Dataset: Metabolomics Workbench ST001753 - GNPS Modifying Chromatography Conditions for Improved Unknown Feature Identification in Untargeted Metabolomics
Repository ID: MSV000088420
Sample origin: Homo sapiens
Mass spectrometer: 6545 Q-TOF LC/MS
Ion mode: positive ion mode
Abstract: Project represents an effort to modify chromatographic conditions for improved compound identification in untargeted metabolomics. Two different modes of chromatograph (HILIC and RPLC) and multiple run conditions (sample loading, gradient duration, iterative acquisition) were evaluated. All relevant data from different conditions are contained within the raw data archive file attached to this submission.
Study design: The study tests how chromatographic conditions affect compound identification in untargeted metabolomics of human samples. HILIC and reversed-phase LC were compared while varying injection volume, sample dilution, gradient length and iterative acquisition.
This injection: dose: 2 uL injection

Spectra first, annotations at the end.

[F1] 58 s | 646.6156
strong (>30%): 262.251 [C18H32N+] 264.267 [C18H34N+] 278.283 [C19H36N+] 628.605 [C42H78NO2+ loss of H2O] 629.605
medium (5-30%): 45.044 60.043 [C2H6NO+] 89.059 90.060 110.070 133.083 163.111 [C11H15O+] 199.167 211.135 237.149 [C14H21O3+] 263.213 274.180 280.266 282.279 [C18H36NO+] 296.292 368.372 460.276 598.597 600.708 610.589 [C42H76NO+ loss of 2 H2O] 611.455 611.527 616.604 [C41H78NO2+ loss of CH2O]
[F2] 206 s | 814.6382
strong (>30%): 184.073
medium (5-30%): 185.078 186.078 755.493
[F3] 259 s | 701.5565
strong (>30%): 184.074
medium (5-30%): 59.061 [C2H7N2+] 185.079 337.272 [C21H37O3+] 338.277 561.517 701.554 [precursor]
weak (<5%): 339.276 [C16H40N2O3P+] 387.145
[F4] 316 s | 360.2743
strong (>30%): 85.028 [C4H5O2+] 360.277 [precursor]
medium (5-30%): 45.034 [C2H5O+]
weak (<5%): 95.087 357.859

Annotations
F1 (646.6156): Fragments are those of a ceramide. Mass fits Cer 42:3;O2, C42H79NO3, as [M+H]+. Sum composition; the individual chains are not resolved.
F2 (814.6382): Ion C46H89NO8P+, likely [M+H]+ of C46H88NO8P; structure open. Class: Glycerophospholipids.
F3 (701.5565): SM 34:2;O2, C39H77N2O6P, [M+H]+; sphingomyelin by its class-specific fragments. Only the total of carbons and double bonds is known.
F4 (360.2743): Ion formula C19H38NO5+; adduct and structure open. Class: Fatty Acyls. Confidence 0.93.
